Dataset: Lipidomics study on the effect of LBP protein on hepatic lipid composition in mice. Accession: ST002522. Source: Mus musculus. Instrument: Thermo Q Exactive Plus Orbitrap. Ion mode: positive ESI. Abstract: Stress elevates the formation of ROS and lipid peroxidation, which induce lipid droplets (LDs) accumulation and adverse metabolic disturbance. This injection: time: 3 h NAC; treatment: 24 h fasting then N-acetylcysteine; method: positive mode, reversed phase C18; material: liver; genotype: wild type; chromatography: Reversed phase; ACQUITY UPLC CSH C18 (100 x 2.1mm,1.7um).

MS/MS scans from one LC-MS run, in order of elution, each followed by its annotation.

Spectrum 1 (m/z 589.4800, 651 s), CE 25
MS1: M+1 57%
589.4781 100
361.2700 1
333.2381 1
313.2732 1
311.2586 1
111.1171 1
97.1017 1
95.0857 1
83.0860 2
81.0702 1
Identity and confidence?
C35H66NaO5+; most likely C35H66O5 as [M+Na]+. No structure assigned. Class: Glycerolipids. (p = 0.97).
Assigned peaks: 589.4781 precursor; 313.2732 C19H37O3+; 311.2586 C19H35O3+; 111.1171 C8H15+; 97.1017 C7H13+; 95.0857 C7H11+; 83.0860 C6H11+; 81.0702 C6H9+

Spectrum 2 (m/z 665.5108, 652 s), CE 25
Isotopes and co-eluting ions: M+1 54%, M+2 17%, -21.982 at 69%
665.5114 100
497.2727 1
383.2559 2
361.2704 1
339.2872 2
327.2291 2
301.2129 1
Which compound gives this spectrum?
C41H70NaO5+; most likely C41H70O5 as [M+Na]+. No structure assigned. Class: Glycerolipids. (p = 0.96).
Assigned peaks: 665.5114 precursor; 383.2559 C23H36NaO3+; 339.2872 C19H40NaO3+; 327.2291 C20H32NaO2+

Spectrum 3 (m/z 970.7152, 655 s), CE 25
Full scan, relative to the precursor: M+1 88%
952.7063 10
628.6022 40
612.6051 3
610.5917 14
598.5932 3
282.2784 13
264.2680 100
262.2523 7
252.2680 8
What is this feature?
C54H100NO13+; most likely C54H99NO13 as [M+H]+. No structure assigned. Class: Sphingolipids. (p = 0.96).
Assigned peaks: 952.7063 C54H98NO12+ (H2O lost); 628.6022 C42H78NO2+; 610.5917 C42H76NO+; 264.2680 C18H34N+; 262.2523 C18H32N+; 252.2680 C17H34N+

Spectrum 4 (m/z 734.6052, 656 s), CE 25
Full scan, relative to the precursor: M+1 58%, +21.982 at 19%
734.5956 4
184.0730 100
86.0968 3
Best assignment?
C41H85NO7P+; most likely C41H84NO7P as [M+H]+. No structure assigned. Class: Glycerophospholipids. (p = 0.99).
Assigned peaks: 184.0730 C5H15NO4P+

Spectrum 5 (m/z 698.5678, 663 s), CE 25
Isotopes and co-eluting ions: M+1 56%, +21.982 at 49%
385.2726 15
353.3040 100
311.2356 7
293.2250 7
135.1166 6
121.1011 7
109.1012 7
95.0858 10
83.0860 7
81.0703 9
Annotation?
diacylglycerol; DG 19:1_22:6; C44H72O5; [M+NH4]+.
Assigned peaks: 135.1166 C10H15+; 121.1011 C9H13+; 109.1012 C8H13+; 95.0858 C7H11+; 83.0860 C6H11+; 81.0703 C6H9+

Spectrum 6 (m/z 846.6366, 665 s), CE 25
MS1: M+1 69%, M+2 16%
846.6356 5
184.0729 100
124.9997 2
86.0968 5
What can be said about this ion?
C50H89NO7P+; most likely C50H88NO7P as [M+H]+. No structure assigned. Class: Glycerophospholipids. (p = 0.99).
Assigned peaks: 846.6356 precursor; 184.0729 C5H15NO4P+; 86.0968 C5H12N+

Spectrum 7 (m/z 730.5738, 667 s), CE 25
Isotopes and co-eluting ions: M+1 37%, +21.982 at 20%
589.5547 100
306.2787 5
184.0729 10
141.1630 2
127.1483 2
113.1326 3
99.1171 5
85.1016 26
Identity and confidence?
The ion is C41H81NO7P+. Class: Glycerophospholipids. (p = 0.98).
Assigned peaks: 589.5547 C39H73O3+ (C2H8NO4P lost); 306.2787 C20H36NO+; 184.0729 C5H15NO4P+; 99.1171 C7H15+; 85.1016 C6H13+

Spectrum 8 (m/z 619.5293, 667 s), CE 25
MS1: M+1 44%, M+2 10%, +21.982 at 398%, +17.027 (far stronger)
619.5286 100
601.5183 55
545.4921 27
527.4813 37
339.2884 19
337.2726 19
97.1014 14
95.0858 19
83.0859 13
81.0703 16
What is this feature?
C39H71O5+; most likely C39H70O5 as [M+H]+. No structure assigned. Class: Glycerolipids. (p = 0.97).
Assigned peaks: 619.5286 precursor; 601.5183 C39H69O4+ (H2O lost); 545.4921 C36H65O3+ (C3H6O2 lost); 527.4813 C36H63O2+ (C3H8O3 lost); 97.1014 C7H13+; 95.0858 C7H11+; 83.0859 C6H11+; 81.0703 C6H9+

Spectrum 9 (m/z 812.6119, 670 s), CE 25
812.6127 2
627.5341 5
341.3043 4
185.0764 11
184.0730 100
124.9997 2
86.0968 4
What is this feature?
Lipid PC 38:3 (C46H86NO8P, [M+H]+); chains and positions are not fixed. (p = 0.99).
Assigned peaks: 812.6127 precursor; 627.5341 C41H71O4+ (C5H16NO4P lost); 184.0730 C5H15NO4P+; 86.0968 C5H12N+

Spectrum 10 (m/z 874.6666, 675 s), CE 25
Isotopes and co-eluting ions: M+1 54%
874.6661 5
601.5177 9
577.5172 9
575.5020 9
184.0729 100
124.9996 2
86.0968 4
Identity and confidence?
Lipid: PC O-44:7 (C52H92NO7P, [M+H]+). Sum composition; the individual chains are not resolved.
Assigned peaks: 874.6661 precursor; 601.5177 C39H69O4+; 575.5020 C37H67O4+; 184.0729 C5H15NO4P+; 86.0968 C5H12N+

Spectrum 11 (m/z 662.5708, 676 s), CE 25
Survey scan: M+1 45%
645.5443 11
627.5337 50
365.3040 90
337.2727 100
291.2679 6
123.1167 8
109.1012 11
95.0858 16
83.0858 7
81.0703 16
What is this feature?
Head-group and chain ions give diacylglycerol: DG 18:2_20:2, C41H72O5, [M+NH4]+. Double-bond positions are not determined.
Assigned peaks: 645.5443 C41H73O5+ (NH3 lost); 627.5337 C41H71O4+ (H2O + NH3 lost); 291.2679 C20H35O+; 123.1167 C9H15+; 109.1012 C8H13+; 95.0858 C7H11+; 83.0858 C6H11+; 81.0703 C6H9+

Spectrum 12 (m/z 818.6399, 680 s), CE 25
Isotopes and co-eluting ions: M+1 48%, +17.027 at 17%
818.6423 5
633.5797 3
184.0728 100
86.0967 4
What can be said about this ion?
The ion is C47H90NNaO6P+. Another ion of the same compound would help confirm this. (p = 0.97)
